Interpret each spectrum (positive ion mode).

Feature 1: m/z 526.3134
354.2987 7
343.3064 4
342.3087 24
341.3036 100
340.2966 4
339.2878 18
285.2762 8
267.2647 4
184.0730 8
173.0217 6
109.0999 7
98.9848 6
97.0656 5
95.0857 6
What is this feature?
Composition C24H49NO9P+; not identified further. RT = 7.1 min.
Peak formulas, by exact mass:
  354.2987 C21H40NO3+
  341.3036 C21H41O3+
  339.2878 C21H39O3+
  184.0730 C5H15NO4P+
  173.0217 C3H10O6P+
  98.9848 H4O4P+
  97.0656 C6H9O+
  95.0857 C7H11+

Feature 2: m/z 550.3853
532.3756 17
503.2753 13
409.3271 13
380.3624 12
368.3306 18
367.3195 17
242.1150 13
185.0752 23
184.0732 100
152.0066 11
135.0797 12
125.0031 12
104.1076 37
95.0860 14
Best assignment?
Lipid: LPC 20:1 (C28H56NO7P, [M+H]+). RT = 7.6 min.
Peak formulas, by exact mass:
  532.3756 C28H55NO6P+
  368.3306 C26H42N+
  367.3195 C23H43O3+
  242.1150 C8H21NO5P+
  184.0732 C5H15NO4P+
  135.0797 C9H11O+
  104.1076 C5H14NO+
  95.0860 C7H11+

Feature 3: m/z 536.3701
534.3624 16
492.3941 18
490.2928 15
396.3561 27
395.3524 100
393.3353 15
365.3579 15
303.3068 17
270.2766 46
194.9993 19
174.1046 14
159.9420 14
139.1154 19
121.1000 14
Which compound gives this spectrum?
Lipid: LPE 22:1 (C27H54NO7P, [M+H]+). RT = 8.0 min.
Peak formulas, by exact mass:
  395.3524 C25H47O3+
  393.3353 C25H45O3+

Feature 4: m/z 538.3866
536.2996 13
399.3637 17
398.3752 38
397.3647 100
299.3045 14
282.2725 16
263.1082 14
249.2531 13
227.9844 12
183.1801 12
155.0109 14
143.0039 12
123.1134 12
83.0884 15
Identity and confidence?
Lipid: LPE 22:0 (C27H56NO7P, [M+H]+). RT = 8.9 min.
Peak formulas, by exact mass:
  397.3647 C25H49O3+
  155.0109 C3H8O5P+

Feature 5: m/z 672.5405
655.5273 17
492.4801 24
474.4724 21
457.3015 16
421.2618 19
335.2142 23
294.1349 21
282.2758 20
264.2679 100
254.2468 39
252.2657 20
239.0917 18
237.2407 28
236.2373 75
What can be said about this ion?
[M+H]+ of HexCer 32:1;O2, C38H73NO8 (rule-based lipid annotation). RT = 10.1 min.
Peak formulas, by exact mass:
  492.4801 C32H62NO2+
  457.3015 C24H43NO7+•
  294.1349 C15H20NO5+
  264.2679 C18H34N+
  254.2468 C16H32NO+
  239.0917 C12H15O5+
  236.2373 C16H30N+

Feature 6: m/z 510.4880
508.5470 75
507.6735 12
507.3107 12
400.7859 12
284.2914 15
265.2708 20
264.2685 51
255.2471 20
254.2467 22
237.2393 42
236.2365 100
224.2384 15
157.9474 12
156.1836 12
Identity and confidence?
[M+H]+ of Cer 32:1;O2, C32H63NO3 (rule-based lipid annotation). RT = 11.5 min.
Peak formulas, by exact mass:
  264.2685 C18H34N+
  254.2467 C16H32NO+
  236.2365 C16H30N+
  224.2384 C15H30N+

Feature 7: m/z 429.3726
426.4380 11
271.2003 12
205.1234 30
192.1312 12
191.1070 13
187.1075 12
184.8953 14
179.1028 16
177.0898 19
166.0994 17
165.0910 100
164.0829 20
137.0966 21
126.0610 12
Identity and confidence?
Composition C29H49O2+; not identified further. RT = 11.6 min.
Peak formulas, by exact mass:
  205.1234 C13H17O2+
  191.1070 C12H15O2+
  177.0898 C11H13O2+
  166.0994 C10H14O2+•
  165.0910 C10H13O2+
  164.0829 C10H12O2+•
  137.0966 C9H13O+

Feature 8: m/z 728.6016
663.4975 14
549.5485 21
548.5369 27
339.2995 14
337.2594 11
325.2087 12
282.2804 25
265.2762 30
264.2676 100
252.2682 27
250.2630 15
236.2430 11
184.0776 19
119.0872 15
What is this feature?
[M+H]+ of HexCer 18:1;O2/18:0, C42H81NO8 (rule-based lipid annotation). Double-bond positions are not determined. RT = 12.0 min.
Peak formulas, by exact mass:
  548.5369 C36H70NO2+
  337.2594 C17H37O6+
  282.2804 C18H36NO+
  264.2676 C18H34N+
  252.2682 C17H34N+

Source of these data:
Organism: Homo sapiens
MS platform: maXis
Sample metadata: material: sputum; method: C18 reversed-phase, positive ESI, maXis qTOF
Data set: Cross Sectional CF Sputum Samples
Keywords: cystic fibrosis, sputum
